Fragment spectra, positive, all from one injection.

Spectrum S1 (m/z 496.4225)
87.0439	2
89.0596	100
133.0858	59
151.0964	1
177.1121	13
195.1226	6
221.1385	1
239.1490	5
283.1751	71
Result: Likely formula C26H54O7 ([M+NH4]+, ion C26H58NO7+). Likely class: Organooxygen compounds. Confidence 0.92. It comes off at 684 s.
Peak formulas, by exact mass: 195.1226: C8H19O5+; 239.1490: C10H23O6+; 283.1751: C12H27O7+
Ranked candidates for C26H54O7 [M+NH4]+: 3,6,9,12,15,18-Hexaoxadotriacontan-1-ol, CCCCCCCCCCCCCCOCCOCCOCCOCCOCCOCCO: 0.30; CCCCCCCCCCCCC(C)OCCOCCOCCOCCOCCOCCO (in silico): 0.07; none of these: 0.63

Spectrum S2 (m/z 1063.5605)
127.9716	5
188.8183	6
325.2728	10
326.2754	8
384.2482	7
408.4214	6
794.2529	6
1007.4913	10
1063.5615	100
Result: No confident match or formula. It comes off at 691 s.

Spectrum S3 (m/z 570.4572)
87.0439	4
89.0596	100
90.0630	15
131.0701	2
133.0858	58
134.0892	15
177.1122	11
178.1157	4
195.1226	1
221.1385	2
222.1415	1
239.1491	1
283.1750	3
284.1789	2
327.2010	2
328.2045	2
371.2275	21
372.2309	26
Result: Likely formula C29H60O9 ([M+NH4]+, ion C29H64NO9+). Likely class: Organooxygen compounds. Confidence 0.96. It comes off at 688 s.
Peak formulas, by exact mass: 87.0439: C4H7O2+; 89.0596: C4H9O2+; 133.0858: C6H13O3+; 177.1122: C8H17O4+; 371.2275: C16H35O9+
Ranked candidates for C29H60O9 [M+NH4]+: CCCCCCCCCCCC(C)OCCOCCOCCOCCOCCOCCOCCOCCO: 0.26; CCCCCCCCCCCCCOCCOCCOCCOCCOCCOCCOCCOCCO: 0.14; CCCCCCCCCCC(CC)OCCOCCOCCOCCOCCOCCOCCOCCO (in silico): 0.04; CCCCCCC(CCCCCC)OCCOCCOCCOCCOCCOCCOCCOCCO (in silico): 0.03; none of these: 0.53

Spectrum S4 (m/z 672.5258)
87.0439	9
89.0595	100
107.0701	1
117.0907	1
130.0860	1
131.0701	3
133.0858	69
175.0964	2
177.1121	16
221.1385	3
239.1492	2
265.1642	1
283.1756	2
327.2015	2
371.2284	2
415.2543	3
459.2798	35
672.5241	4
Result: Likely formula C34H70O11 ([M+NH4]+, ion C34H74NO11+). Likely class: Organooxygen compounds. Confidence 0.93. It comes off at 679 s.
Peak formulas, by exact mass: 87.0439: C4H7O2+; 89.0595: C4H9O2+; 133.0858: C6H13O3+; 177.1121: C8H17O4+; 459.2798: C20H43O11+; 672.5241: C34H74NO11+ (precursor)
Ranked candidates for C34H70O11 [M+NH4]+: CCCCCCCCCCCCCCOCCOCCOCCOCCOCCOCCOCCOCCOCCOCCO: 0.28; CCCCCCCCCCCCC(C)OCCOCCOCCOCCOCCOCCOCCOCCOCCOCCO (in silico): 0.05; none of these: 0.67

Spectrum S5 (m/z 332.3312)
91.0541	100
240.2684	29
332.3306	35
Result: [M]+ of C23H42N: Benzyl-dimethyl-tetradecylammonium, CCCCCCCCCCCCCC[N+](C)(C)Cc1ccccc1, or an isomer much like it. Likely class: Benzene and substituted derivatives. Confidence 0.97. It comes off at 684 s.
Peak formulas, by exact mass: 91.0541: C7H7+; 240.2684: C16H34N+; 332.3306: C23H42N+ (precursor)
Ranked candidates for C23H42N [M]+: Benzyl-dimethyl-tetradecylammonium, CCCCCCCCCCCCCC[N+](C)(C)Cc1ccccc1: 0.97; none of these: 0.03

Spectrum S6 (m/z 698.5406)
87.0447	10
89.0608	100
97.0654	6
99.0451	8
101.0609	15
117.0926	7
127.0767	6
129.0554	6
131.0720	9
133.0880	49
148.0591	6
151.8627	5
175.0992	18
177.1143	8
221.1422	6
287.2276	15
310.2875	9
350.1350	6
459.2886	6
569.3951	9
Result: Unassigned. It comes off at 698 s.

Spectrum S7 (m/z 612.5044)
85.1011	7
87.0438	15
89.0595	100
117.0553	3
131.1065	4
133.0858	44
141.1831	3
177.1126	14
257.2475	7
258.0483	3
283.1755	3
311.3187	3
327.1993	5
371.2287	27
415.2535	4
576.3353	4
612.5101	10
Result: Likely formula C32H66O9 ([M+NH4]+, ion C32H70NO9+). Confidence 0.93. It comes off at 700 s.
Peak formulas, by exact mass: 85.1011: C6H13+; 87.0438: C4H7O2+; 257.2475: C16H33O2+; 612.5101: C32H70NO9+ (precursor)
Ranked candidates for C32H66O9 [M+NH4]+: CCCCCCCCCCCCCCCCOCCOCCOCCOCCOCCOCCOCCOCCO: 0.49; CCCCCCCCCCCCCCC(C)OCCOCCOCCOCCOCCOCCOCCOCCO (in silico): 0.03; none of these: 0.48

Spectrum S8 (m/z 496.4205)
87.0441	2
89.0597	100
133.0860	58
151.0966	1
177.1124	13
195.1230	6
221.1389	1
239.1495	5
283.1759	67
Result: Likely formula C26H54O7 ([M+NH4]+, ion C26H58NO7+). Likely class: Organooxygen compounds. Confidence 0.92. It comes off at 680 s.
Peak formulas, by exact mass: 195.1230: C8H19O5+; 239.1495: C10H23O6+
Ranked candidates for C26H54O7 [M+NH4]+: 3,6,9,12,15,18-Hexaoxadotriacontan-1-ol, CCCCCCCCCCCCCCOCCOCCOCCOCCOCCOCCO: 0.30; CCCCCCCCCCCCC(C)OCCOCCOCCOCCOCCOCCO (in silico): 0.07; none of these: 0.63

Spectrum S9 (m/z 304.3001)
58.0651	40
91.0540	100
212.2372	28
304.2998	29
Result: [M]+ of C21H38N: Benzododecinium, CCCCCCCCCCCC[N+](C)(C)Cc1ccccc1, or an isomer much like it. Likely class: Benzene and substituted derivatives. Confidence 0.97. It comes off at 699 s.
Peak formulas, by exact mass: 58.0651: C3H8N+; 91.0540: C7H7+; 212.2372: C14H30N+; 304.2998: C21H38N+ (precursor)
Ranked candidates for C21H38N [M]+: Benzododecinium, CCCCCCCCCCCC[N+](C)(C)Cc1ccccc1: 0.97; none of these: 0.03

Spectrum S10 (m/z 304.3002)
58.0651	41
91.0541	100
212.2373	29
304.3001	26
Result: [M]+ of C21H38N: Benzododecinium, CCCCCCCCCCCC[N+](C)(C)Cc1ccccc1, or an isomer much like it. Likely class: Benzene and substituted derivatives. Confidence 0.97. It comes off at 695 s.
Peak formulas, by exact mass: 58.0651: C3H8N+; 91.0541: C7H7+; 212.2373: C14H30N+; 304.3001: C21H38N+ (precursor)
Ranked candidates for C21H38N [M]+: Benzododecinium, CCCCCCCCCCCC[N+](C)(C)Cc1ccccc1: 0.97; none of these: 0.03

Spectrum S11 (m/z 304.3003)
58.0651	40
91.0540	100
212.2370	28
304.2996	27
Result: [M]+ of C21H38N: Benzododecinium, CCCCCCCCCCCC[N+](C)(C)Cc1ccccc1, or an isomer much like it. Likely class: Benzene and substituted derivatives. Confidence 0.97. It comes off at 691 s.
Peak formulas, by exact mass: 58.0651: C3H8N+; 91.0540: C7H7+; 212.2370: C14H30N+; 304.2996: C21H38N+ (precursor)
Ranked candidates for C21H38N [M]+: Benzododecinium, CCCCCCCCCCCC[N+](C)(C)Cc1ccccc1: 0.97; none of these: 0.03

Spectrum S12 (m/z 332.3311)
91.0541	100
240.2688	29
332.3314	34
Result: [M]+ of C23H42N: Benzyl-dimethyl-tetradecylammonium, CCCCCCCCCCCCCC[N+](C)(C)Cc1ccccc1, or an isomer much like it. Likely class: Benzene and substituted derivatives. Confidence 0.97. It comes off at 693 s.
Peak formulas, by exact mass: 91.0541: C7H7+; 240.2688: C16H34N+; 332.3314: C23H42N+ (precursor)
Ranked candidates for C23H42N [M]+: Benzyl-dimethyl-tetradecylammonium, CCCCCCCCCCCCCC[N+](C)(C)Cc1ccccc1: 0.97; none of these: 0.03

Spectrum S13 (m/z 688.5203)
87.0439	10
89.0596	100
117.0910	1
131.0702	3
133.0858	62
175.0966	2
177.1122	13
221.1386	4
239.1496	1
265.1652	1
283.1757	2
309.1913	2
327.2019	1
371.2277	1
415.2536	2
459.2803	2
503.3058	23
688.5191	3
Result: Level 3: related to the [M+NH4]+ ion of Polidocanol, CCCCCCCCCCCCOCCOCCOCCOCCOCCOCCOCCOCCOCCO, with +C4H8O2 (+88.0524 Da). So [M+NH4]+ of C34H70O12. The link is tentative. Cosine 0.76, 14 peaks. It comes off at 688 s.
Peak formulas, by exact mass: 87.0439: C4H7O2+; 89.0596: C4H9O2+; 117.0910: C6H13O2+; 131.0702: C6H11O3+; 133.0858: C6H13O3+; 175.0966: C8H15O4+; 177.1122: C8H17O4+; 221.1386: C10H21O5+; 239.1496: C10H23O6+; 265.1652: C12H25O6+; 283.1757: C12H27O7+; 309.1913: C14H29O7+; 327.2019: C14H31O8+; 371.2277: C16H35O9+; 415.2536: C18H39O10+; 459.2803: C20H43O11+; 503.3058: C22H47O12+; 688.5191: C34H74NO12+ (precursor)

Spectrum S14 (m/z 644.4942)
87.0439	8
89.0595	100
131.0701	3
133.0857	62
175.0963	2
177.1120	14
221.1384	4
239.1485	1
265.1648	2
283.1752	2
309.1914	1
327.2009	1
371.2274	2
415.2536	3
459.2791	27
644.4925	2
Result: Likely formula C32H66O11 ([M+NH4]+, ion C32H70NO11+). Likely class: Organooxygen compounds. Confidence 0.90. It comes off at 687 s.
Peak formulas, by exact mass: 87.0439: C4H7O2+; 89.0595: C4H9O2+; 133.0857: C6H13O3+; 177.1120: C8H17O4+; 459.2791: C20H43O11+; 644.4925: C32H70NO11+ (precursor)
Ranked candidates for C32H66O11 [M+NH4]+: CCCCCCCCCCCCOCCOCCOCCOCCOCCOCCOCCOCCOCCOCCO: 0.37; CC(C)CC(C)CC(CC(C)C)OCCOCCOCCOCCOCCOCCOCCOCCOCCOCCO: 0.06; CCCCCCCCCCC(C)OCCOCCOCCOCCOCCOCCOCCOCCOCCOCCO (in silico): 0.04; none of these: 0.53

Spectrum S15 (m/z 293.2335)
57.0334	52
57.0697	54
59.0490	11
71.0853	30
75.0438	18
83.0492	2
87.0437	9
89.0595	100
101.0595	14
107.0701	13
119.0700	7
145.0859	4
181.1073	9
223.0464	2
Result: Likely formula C15H32O5 ([M+H]+, ion C15H33O5+). Likely class: Glycerolipids. Confidence 0.99. It comes off at 697 s.
Peak formulas, by exact mass: 57.0334: C3H5O+; 57.0697: C4H9+; 59.0490: C3H7O+; 71.0853: C5H11+; 75.0438: C3H7O2+; 87.0437: C4H7O2+; 89.0595: C4H9O2+; 101.0595: C5H9O2+; 107.0701: C4H11O3+; 119.0700: C5H11O3+; 145.0859: C7H13O3+; 181.1073: C7H17O5+

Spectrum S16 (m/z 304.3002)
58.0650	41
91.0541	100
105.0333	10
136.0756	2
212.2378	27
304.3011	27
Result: [M]+ of C21H38N: Benzododecinium, CCCCCCCCCCCC[N+](C)(C)Cc1ccccc1, or an isomer much like it. Likely class: Benzene and substituted derivatives. Confidence 0.97. It comes off at 684 s.
Peak formulas, by exact mass: 58.0650: C3H8N+; 91.0541: C7H7+; 212.2378: C14H30N+; 304.3011: C21H38N+ (precursor)
Ranked candidates for C21H38N [M]+: Benzododecinium, CCCCCCCCCCCC[N+](C)(C)Cc1ccccc1: 0.97; none of these: 0.03

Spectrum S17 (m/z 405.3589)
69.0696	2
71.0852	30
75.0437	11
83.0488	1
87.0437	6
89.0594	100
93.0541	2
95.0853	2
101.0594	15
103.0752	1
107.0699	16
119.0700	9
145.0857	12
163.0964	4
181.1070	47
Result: Likely formula C23H48O5 ([M+H]+, ion C23H49O5+). Likely class: Glycerolipids. Confidence 0.99. It comes off at 696 s.
Peak formulas, by exact mass: 71.0852: C5H11+; 75.0437: C3H7O2+; 87.0437: C4H7O2+; 101.0594: C5H9O2+; 107.0699: C4H11O3+; 119.0700: C5H11O3+; 145.0857: C7H13O3+; 163.0964: C7H15O4+; 181.1070: C7H17O5+
Ranked candidates for C23H48O5 [M+H]+: CCCCCCCCCCCCCCCCOCC(O)COCCOCCO (in silico): 0.09; 3-(3-hexadecoxy-2-methoxypropoxy)propane-1,2-diol, CCCCCCCCCCCCCCCCOCC(COCC(O)CO)OC: 0.03; 1-octoxy-3-[2-(2-octoxyethoxy)ethoxy]propan-2-ol, CCCCCCCCOCCOCCOCC(O)COCCCCCCCC: 0.03; none of these: 0.85

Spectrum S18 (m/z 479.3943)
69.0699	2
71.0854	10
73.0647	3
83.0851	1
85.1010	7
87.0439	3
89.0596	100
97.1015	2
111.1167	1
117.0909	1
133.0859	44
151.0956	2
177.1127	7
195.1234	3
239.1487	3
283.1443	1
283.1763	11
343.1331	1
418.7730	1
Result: Likely formula C26H54O7 ([M+H]+, ion C26H55O7+). Likely class: Organooxygen compounds. Confidence 0.97. It comes off at 690 s.
Peak formulas, by exact mass: 71.0854: C5H11+; 85.1010: C6H13+
Ranked candidates for C26H54O7 [M+H]+: 3,6,9,12,15,18-Hexaoxadotriacontan-1-ol, CCCCCCCCCCCCCCOCCOCCOCCOCCOCCOCCO: 0.29; CCCCCCCCCCCCC(C)OCCOCCOCCOCCOCCOCCO (in silico): 0.05; none of these: 0.66

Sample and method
Organism: Escherichia coli
Instrument: Orbitrap ID-X
Preparation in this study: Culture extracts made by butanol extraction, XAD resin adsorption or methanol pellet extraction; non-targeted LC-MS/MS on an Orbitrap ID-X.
Extract: butanol
Method: Orbitrap ID-X LC-MS/MS
Title: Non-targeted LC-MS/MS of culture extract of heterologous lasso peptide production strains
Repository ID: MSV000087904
